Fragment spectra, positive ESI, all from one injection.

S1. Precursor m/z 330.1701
133.065:100.0 (C9H9O+)
105.070:84.2
163.076:62.1 (C10H11O2+)
107.050:58.1 (C7H7O+)
121.065:33.6 (C8H9O+)
91.055:33.3 (C7H7+)
159.081:25.7 (C11H11O+)
147.082:20.9 (C10H11O+)
330.170:18.8 (precursor)
189.088:18.2
Identity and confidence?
Tentative: 2,2`-{Methylenebis[(4,1-phenylene)oxymethylene]}bis(oxirane) (C19H20O4, [M+NH4]+), c1cc(OCC2CO2)ccc1Cc1ccc(OCC2CO2)cc1, or a close isomer. It comes off at 667 s.

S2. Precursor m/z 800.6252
339.287:100.0 (C21H39O3+)
603.530:93.2 (C39H71O4+)
665.586:73.5
701.612:48.2
683.614:33.4 (C42H83O6+)
800.620:28.6 (precursor)
384.323:22.2
401.350:16.3
184.074:11.0
621.533:8.6 (C35H73O8+)
What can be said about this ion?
Formula only (level 4): ion C45H86NO10+; adduct uncertain. It comes off at 690 s.

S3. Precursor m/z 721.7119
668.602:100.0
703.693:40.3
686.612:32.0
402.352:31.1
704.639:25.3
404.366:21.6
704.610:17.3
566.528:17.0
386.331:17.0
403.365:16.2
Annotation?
No annotation. It comes off at 687 s.

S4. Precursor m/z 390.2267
133.066:100.0 (C9H9O+)
107.051:42.3 (C7H7O+)
147.081:38.0 (C10H11O+)
373.184:35.3
163.076:34.9 (C10H11O2+)
105.071:32.1 (C8H9+)
181.086:24.5 (C10H13O3+)
173.082:20.6 (C8H13O4+)
121.065:13.5 (C8H9O+)
145.066:13.2 (C10H9O+)
Best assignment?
Composition C22H32NO5+; not identified further. Confidence 0.99. It comes off at 664 s.

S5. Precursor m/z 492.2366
492.236:100.0 (precursor)
163.075:59.8 (C10H11O2+)
133.065:46.5 (C9H9O+)
107.049:33.5 (C7H7O+)
145.065:31.8 (C10H9O+)
189.090:23.3 (C12H13O2+)
105.070:20.0 (C8H9+)
325.143:19.0 (C20H21O4+)
307.130:16.1
121.065:14.5 (C8H9O+)
Identity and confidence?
Composition C29H34NO6+; not identified further. Confidence 0.99. It comes off at 658 s.

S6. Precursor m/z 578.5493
560.538:100.0 (C37H70NO2+ (H2O lost))
322.310:81.4 (C21H40NO+)
290.286:66.4 (C20H36N+)
304.297:49.2 (C21H38N+)
340.324:17.3 (C21H42NO2+)
308.293:15.6 (C20H38NO+)
305.292:10.9
560.565:9.9
542.516:9.7
542.537:7.3
What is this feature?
Likely formula C37H71NO3 ([M+H]+, ion C37H72NO3+). Confidence 0.95. It comes off at 702 s.

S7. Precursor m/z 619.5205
619.517:100.0 (precursor)
416.389:56.6 (C28H50NO+)
332.294:35.1 (C22H38NO+)
374.341:34.4 (C25H44NO+)
601.470:13.4
335.241:7.5
334.239:6.7
339.238:5.4
381.293:4.1 (C25H37N2O+)
602.462:3.9
Annotation?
Likely formula C41H66N2O2 ([M+H]+, ion C41H67N2O2+). Confidence 0.91. It comes off at 694 s.
Ranked candidates for C41H66N2O2 [M+H]+: 16% CCCCCCCCCCCCCCCC(=O)N(C(=O)Nc1c(C(C)C)cccc1C(C)C)c1c(C(C)C)cccc1C(C)C (in silico) | 84% none of these

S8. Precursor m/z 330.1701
133.065:100.0 (C9H9O+)
105.071:93.5
163.075:65.6 (C10H11O2+)
107.050:62.5 (C7H7O+)
121.065:36.7 (C8H9O+)
189.090:28.8 (C12H13O2+)
91.055:28.6 (C7H7+)
159.082:23.8 (C11H11O+)
145.066:21.0 (C10H9O+)
131.050:19.1
Best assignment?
Formula C19H20O4, ion [M+NH4]+. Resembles 2,2`-{Methylenebis[(4,1-phenylene)oxymethylene]}bis(oxirane) (c1cc(OCC2CO2)ccc1Cc1ccc(OCC2CO2)cc1) but not peak for peak; possibly an isomer. It comes off at 713 s.

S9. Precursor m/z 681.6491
645.627:100.0 (C42H81N2O2+ (2 H2O lost))
381.383:41.1 (C24H49N2O+)
681.645:40.3 (precursor)
663.635:26.1 (C42H83N2O3+ (H2O lost))
364.362:6.9
100.113:5.1 (C6H14N+)
Identity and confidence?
Composition C42H85N2O4+; not identified further. Class: Fatty Acyls. Confidence 0.98. It comes off at 667 s.

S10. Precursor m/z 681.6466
645.626:100.0 (C42H81N2O2+ (2 H2O lost))
681.646:50.6 (precursor)
381.382:42.1 (C24H49N2O+)
663.634:27.3 (C42H83N2O3+ (H2O lost))
664.453:13.9
364.354:8.4 (C24H46NO+)
608.390:5.9
100.113:5.7 (C6H14N+)
552.328:5.4
496.260:3.8
Annotation?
Likely formula C42H84N2O4 ([M+H]+, ion C42H85N2O4+). Class: Fatty Acyls. Confidence 0.97. It comes off at 659 s.
Ranked candidates for C42H84N2O4 [M+H]+: 30% CCCCCCC(O)CCCCCCCCCCC(=O)NCCCCCCNC(=O)CCCCCCCCCCC(O)CCCCCC | 5% CCCCCCCCC(O)CCCCCCCCC(=O)NCCCCCCNC(=O)CCCCCCCCC(O)CCCCCCCC | 65% none of these

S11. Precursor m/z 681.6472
645.626:100.0 (C42H81N2O2+ (2 H2O lost))
681.647:46.7 (precursor)
381.383:37.6 (C24H49N2O+)
663.632:27.3
364.354:8.8 (C24H46NO+)
100.113:4.7 (C6H14N+)
Identity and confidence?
Likely formula C42H84N2O4 ([M+H]+, ion C42H85N2O4+). Class: Fatty Acyls. Confidence 0.98. It comes off at 716 s.
Ranked candidates for C42H84N2O4 [M+H]+: 30% CCCCCCC(O)CCCCCCCCCCC(=O)NCCCCCCNC(=O)CCCCCCCCCCC(O)CCCCCC | 5% CCCCCCCCC(O)CCCCCCCCC(=O)NCCCCCCNC(=O)CCCCCCCCC(O)CCCCCCCC | 65% none of these

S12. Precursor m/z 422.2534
133.065:100.0 (C9H9O+)
147.081:66.4 (C10H11O+)
181.084:30.5
105.071:26.9 (C8H9+)
107.050:22.2 (C7H7O+)
163.081:21.2
165.092:18.4 (C10H13O2+)
119.088:15.6
100.112:14.3
73.033:12.2
Annotation?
Likely formula C23H32O6 ([M+NH4]+, ion C23H36NO6+). Confidence 0.94. It comes off at 668 s.

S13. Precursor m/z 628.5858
628.586:100.0 (precursor)
610.576:72.4 (C38H76NO4+ (H2O lost))
298.312:27.5 (C19H40NO+)
280.298:15.0 (C19H38N+)
592.575:10.7
592.558:6.3
330.305:4.4
312.289:4.2 (C19H38NO2+)
268.300:3.9 (C18H38N+)
95.085:3.1 (C7H11+)
What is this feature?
Lipid Cer 38:0;O4 (C38H77NO5, [M+H]+); chains and positions are not fixed. Confidence 0.96. It comes off at 705 s.

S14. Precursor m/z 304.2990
304.300:100.0 (precursor)
91.055:82.2 (C7H7+)
212.237:40.5 (C14H30N+ (C7H8 lost))
220.169:13.8
58.068:10.6
111.118:7.8 (C8H15+)
94.066:5.3 (C6H8N+)
69.065:3.9
Best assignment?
Benzododecinium, CCCCCCCCCCCC[N+](C)(C)Cc1ccccc1 or a close isomer (C21H38N, [M]+). Class: Benzene and substituted derivatives. Confidence 0.93. It comes off at 660 s.
Ranked candidates for C21H38N [M]+: 47% Benzododecinium, CCCCCCCCCCCC[N+](C)(C)Cc1ccccc1 | 53% none of these

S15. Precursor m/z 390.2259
133.066:100.0 (C9H9O+)
107.050:40.7 (C7H7O+)
163.076:39.8 (C10H11O2+)
147.082:37.0 (C10H11O+)
373.186:27.6
105.071:21.6 (C8H9+)
181.086:20.0 (C10H13O3+)
173.082:17.5 (C8H13O4+)
121.065:14.6 (C8H9O+)
145.066:11.8 (C10H9O+)
Which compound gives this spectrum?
Composition C22H32NO5+; not identified further. Confidence 0.99. It comes off at 658 s.

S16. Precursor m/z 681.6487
645.627:100.0 (C42H81N2O2+ (2 H2O lost))
681.648:47.4 (precursor)
381.384:35.6 (C24H49N2O+)
663.640:29.6 (C42H83N2O3+ (H2O lost))
364.356:7.6 (C24H46NO+)
100.114:4.1 (C6H14N+)
664.454:2.9
Identity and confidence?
Likely formula C42H84N2O4 ([M+H]+, ion C42H85N2O4+). Confidence 0.98. It comes off at 663 s.
Ranked candidates for C42H84N2O4 [M+H]+: 30% CCCCCCC(O)CCCCCCCCCCC(=O)NCCCCCCNC(=O)CCCCCCCCCCC(O)CCCCCC | 5% CCCCCCCCC(O)CCCCCCCCC(=O)NCCCCCCNC(=O)CCCCCCCCC(O)CCCCCCCC | 65% none of these

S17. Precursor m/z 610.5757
592.566:100.0 (C38H74NO3+ (H2O lost))
610.572:45.0 (precursor)
574.557:10.2 (C38H72NO2+ (2 H2O lost))
320.334:6.3 (C22H42N+)
356.071:6.2
266.997:6.0
355.081:5.0
272.255:4.8
352.359:4.7 (C23H46NO+)
338.345:4.0
What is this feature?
Likely formula C38H75NO4 ([M+H]+, ion C38H76NO4+). Confidence 0.97. It comes off at 714 s.

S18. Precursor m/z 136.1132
91.054:100.0 (C7H7+ (C2H7N lost))
121.088:86.8
136.112:46.0 (precursor)
120.081:44.3 (C8H10N+ (CH4 lost))
65.041:39.7
77.040:27.9
109.008:18.8
79.054:13.5 (C6H7+ (C3H7N lost))
106.066:11.8 (C7H8N+ (C2H6 lost))
93.057:11.0
What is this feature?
Composition C9H14N+; not identified further. Confidence 1.00. It comes off at 669 s.

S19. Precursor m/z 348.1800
133.064:100.0 (C9H9O+)
107.050:33.2 (C7H7O+)
105.070:32.0 (C8H9+)
121.065:18.8 (C8H9O+)
91.054:18.7 (C7H7+)
163.077:16.4 (C10H11O2+)
145.064:10.0 (C10H9O+)
181.086:9.7 (C10H13O3+)
119.086:7.4 (C9H11+)
77.039:5.3 (C6H5+)
Which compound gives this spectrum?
Composition C19H26NO5+; not identified further. Confidence 1.00. It comes off at 662 s.

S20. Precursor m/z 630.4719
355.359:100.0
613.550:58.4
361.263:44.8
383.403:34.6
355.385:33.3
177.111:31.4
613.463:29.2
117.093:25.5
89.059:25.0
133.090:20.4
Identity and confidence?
Unassigned. It comes off at 711 s.

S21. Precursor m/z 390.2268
133.065:100.0 (C9H9O+)
147.080:34.7 (C10H11O+)
107.050:34.6 (C7H7O+)
105.071:33.3 (C8H9+)
163.075:30.8 (C10H11O2+)
373.185:23.2
121.065:17.5 (C8H9O+)
181.085:15.5 (C10H13O3+)
173.081:14.9 (C8H13O4+)
145.066:10.9 (C10H9O+)
Best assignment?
Composition C22H32NO5+; not identified further. Confidence 0.99. It comes off at 667 s.

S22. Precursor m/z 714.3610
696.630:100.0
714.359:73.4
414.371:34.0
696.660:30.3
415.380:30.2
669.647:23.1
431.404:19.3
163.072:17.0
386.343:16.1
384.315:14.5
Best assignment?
No confident match or formula. It comes off at 662 s.

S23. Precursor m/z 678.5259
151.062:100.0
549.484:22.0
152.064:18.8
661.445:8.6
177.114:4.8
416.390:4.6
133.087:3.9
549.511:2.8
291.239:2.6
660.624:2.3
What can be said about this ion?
Unknown. It comes off at 693 s.

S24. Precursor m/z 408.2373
133.065:100.0 (C9H9O+)
181.087:61.7 (C10H13O3+)
107.050:37.9 (C7H7O+)
147.079:26.7 (C10H11O+)
145.065:22.9 (C10H9O+)
105.071:19.4 (C8H9+)
163.076:12.5 (C10H11O2+)
80.052:10.4
121.062:8.1
223.138:7.3
Which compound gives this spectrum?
Likely formula C22H30O6 ([M+NH4]+, ion C22H34NO6+). Confidence 0.98. It comes off at 660 s.

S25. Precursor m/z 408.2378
133.066:100.0 (C9H9O+)
181.086:51.6 (C10H13O3+)
147.080:39.7 (C10H11O+)
107.050:35.2 (C7H7O+)
105.071:32.8 (C8H9+)
149.022:24.7
165.090:20.6 (C10H13O2+)
349.167:15.7 (C19H25O6+ (C3H9N lost))
91.056:14.7
195.120:13.7
Identity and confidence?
Likely formula C22H30O6 ([M+NH4]+, ion C22H34NO6+). Confidence 0.98. It comes off at 666 s.

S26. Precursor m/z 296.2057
73.029:100.0 (C3H5O2+)
89.061:94.5 (C4H9O2+)
251.186:79.5 (C12H27O5+ (CH3NO lost))
45.036:50.0
133.086:45.2 (C6H13O3+)
145.121:35.9 (C8H17O2+)
57.073:21.9
101.097:18.8 (C6H13O+)
279.181:17.1 (C13H27O6+ (NH3 lost))
195.116:16.7
What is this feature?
Likely formula C13H26O6 ([M+NH4]+, ion C13H30NO6+). Confidence 0.92. It comes off at 660 s.
Ranked candidates for C13H26O6 [M+NH4]+: 22% CCCCOCCOCCOCCOCCOC=O (in silico) | 78% none of these

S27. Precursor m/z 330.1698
133.065:100.0 (C9H9O+)
105.070:67.0
163.076:65.9 (C10H11O2+)
107.050:58.4 (C7H7O+)
121.063:34.2
189.090:22.9 (C12H13O2+)
91.056:21.8 (C7H7+)
159.081:19.7 (C11H11O+)
145.064:19.6 (C10H9O+)
147.082:15.4 (C10H11O+)
Which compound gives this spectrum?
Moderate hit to 2,2`-{Methylenebis[(4,1-phenylene)oxymethylene]}bis(oxirane), C(c1ccc(OCC2CO2)cc1)c1ccc(OCC2CO2)cc1; C19H20O4 as [M+NH4]+. The formula is firmer than the structure. It comes off at 661 s.

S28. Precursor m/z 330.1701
133.065:100.0 (C9H9O+)
105.070:76.5
163.076:65.5 (C10H11O2+)
107.050:56.7 (C7H7O+)
121.066:36.2 (C8H9O+)
91.055:22.7 (C7H7+)
189.090:22.3 (C12H13O2+)
159.081:20.7 (C11H11O+)
145.065:16.1 (C10H9O+)
131.050:14.3
What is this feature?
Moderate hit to 2,2`-{Methylenebis[(4,1-phenylene)oxymethylene]}bis(oxirane), c1cc(OCC2CO2)ccc1Cc1ccc(OCC2CO2)cc1; C19H20O4 as [M+NH4]+. The formula is firmer than the structure. It comes off at 664 s.

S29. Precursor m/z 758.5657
758.560:100.0
184.074:64.8 (C5H15NO4P+)
713.657:27.0
695.638:22.4
386.346:16.3
695.672:14.2
401.358:12.5
667.605:12.2
561.490:9.6 (C36H65O4+)
384.320:8.8
Annotation?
phosphatidylcholine; PC 34:2; C42H80NO8P; [M+H]+. Sum composition; the individual chains are not resolved. It comes off at 645 s.

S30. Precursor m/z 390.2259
133.064:100.0 (C9H9O+)
107.049:47.8 (C7H7O+)
163.075:42.0 (C10H11O2+)
147.080:37.3 (C10H11O+)
373.187:29.6
105.070:25.0 (C8H9+)
181.085:22.9 (C10H13O3+)
121.065:22.4 (C8H9O+)
173.080:16.7 (C8H13O4+)
145.066:13.0 (C10H9O+)
Which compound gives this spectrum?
Composition C22H32NO5+; not identified further. Confidence 0.99. It comes off at 642 s.

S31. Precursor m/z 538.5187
278.284:100.0 (C19H36N+)
264.268:89.4 (C18H34N+)
520.512:37.7 (C34H66NO2+ (H2O lost))
296.298:23.3 (C19H38NO+)
520.488:22.9
502.501:21.4 (C34H64NO+ (2 H2O lost))
282.280:18.5 (C18H36NO+)
250.258:17.5
107.049:9.9 (C7H7O+)
252.268:8.0 (C17H34N+)
What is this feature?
Cer 34:1;O2, C34H67NO3, [M+H]+; ceramide by its class-specific fragments. Sum composition; the individual chains are not resolved. It comes off at 666 s.

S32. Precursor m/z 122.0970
122.096:100.0 (precursor)
79.055:44.4 (C6H7+ (C2H5N lost))
77.039:39.6 (C6H5+ (C2H7N lost))
106.065:35.2 (C7H8N+ (CH4 lost))
107.073:18.3
120.081:16.2
81.070:6.1 (C6H9+ (C2H3N lost))
105.059:5.9
53.041:5.7
80.050:5.4 (C5H6N+ (C3H6 lost))
What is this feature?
Likely formula C8H11N ([M+H]+, ion C8H12N+). Confidence 0.99. It comes off at 658 s.
Ranked candidates for C8H11N [M+H]+: 15% 2,4,6-Trimethylpyridine, Cc1cc(C)nc(C)c1 | 6% 2,3,6-trimethylpyridine, Cc1ccc(C)c(C)n1 | 4% 2,3,5-Trimethylpyridine, Cc1cnc(C)c(C)c1 | 75% none of these

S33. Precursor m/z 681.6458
645.625:100.0 (C42H81N2O2+ (2 H2O lost))
681.645:56.6 (precursor)
381.383:34.7 (C24H49N2O+)
663.635:32.8 (C42H83N2O3+ (H2O lost))
364.359:12.4 (C24H46NO+)
100.112:6.1 (C6H14N+)
Annotation?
Likely formula C42H84N2O4 ([M+H]+, ion C42H85N2O4+). Confidence 0.98. It comes off at 642 s.
Ranked candidates for C42H84N2O4 [M+H]+: 30% CCCCCCC(O)CCCCCCCCCCC(=O)NCCCCCCNC(=O)CCCCCCCCCCC(O)CCCCCC | 5% CCCCCCCCC(O)CCCCCCCCC(=O)NCCCCCCNC(=O)CCCCCCCCC(O)CCCCCCCC | 65% none of these

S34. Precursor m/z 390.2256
133.065:100.0 (C9H9O+)
163.075:40.7 (C10H11O2+)
147.080:40.2 (C10H11O+)
107.049:37.3 (C7H7O+)
373.183:37.2
105.070:26.6 (C8H9+)
181.085:20.9 (C10H13O3+)
121.065:19.5 (C8H9O+)
145.066:19.4 (C10H9O+)
173.080:14.4 (C8H13O4+)
What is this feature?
Composition C22H32NO5+; not identified further. Confidence 0.99. It comes off at 659 s.

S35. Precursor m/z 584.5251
549.488:100.0 (C35H65O4+ (H2O + NH3 lost))
311.261:65.8
313.275:64.8 (C19H37O3+)
285.244:21.6 (C17H33O3+)
566.536:16.9
339.285:14.1
567.485:5.9
95.086:4.0
584.522:4.0 (precursor)
522.502:3.7
Which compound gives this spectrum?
Composition C35H70NO5+; not identified further. Confidence 1.00. It comes off at 689 s.

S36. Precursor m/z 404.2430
107.049:100.0 (C7H7O+)
163.073:66.5
105.070:54.5 (C8H9+)
147.080:51.2 (C10H11O+)
133.065:44.6 (C9H9O+)
119.085:29.0 (C9H11+)
121.064:24.1 (C8H9O+)
91.053:15.0 (C7H7+)
131.049:11.2 (C9H7O+)
117.075:10.5
What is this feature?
Composition C23H34NO5+; not identified further. Confidence 0.98. It comes off at 663 s.

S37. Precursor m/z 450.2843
133.066:100.0 (C9H9O+)
147.081:47.1 (C10H11O+)
181.085:43.3 (C10H13O3+)
107.051:27.2 (C7H7O+)
223.134:20.0 (C13H19O3+)
391.210:14.1 (C22H31O6+ (C3H9N lost))
105.071:13.8 (C8H9+)
165.093:11.3
121.064:10.2 (C8H9O+)
119.085:9.1 (C9H11+)
Annotation?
Likely formula C25H36O6 ([M+NH4]+, ion C25H40NO6+). Confidence 0.98. It comes off at 667 s.

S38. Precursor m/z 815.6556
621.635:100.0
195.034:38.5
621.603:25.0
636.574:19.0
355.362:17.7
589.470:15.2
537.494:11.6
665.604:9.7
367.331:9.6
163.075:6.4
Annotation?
Not annotated. It comes off at 710 s.

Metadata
Source given for the study: unidentified soil organisms
MS platform: TripleTOF 5600
Study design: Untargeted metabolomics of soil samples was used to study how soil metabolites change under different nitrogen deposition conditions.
Material: soil
Method: positive mode, TripleTOF 5600
Study: Nitrogen deposition soil samples
Repository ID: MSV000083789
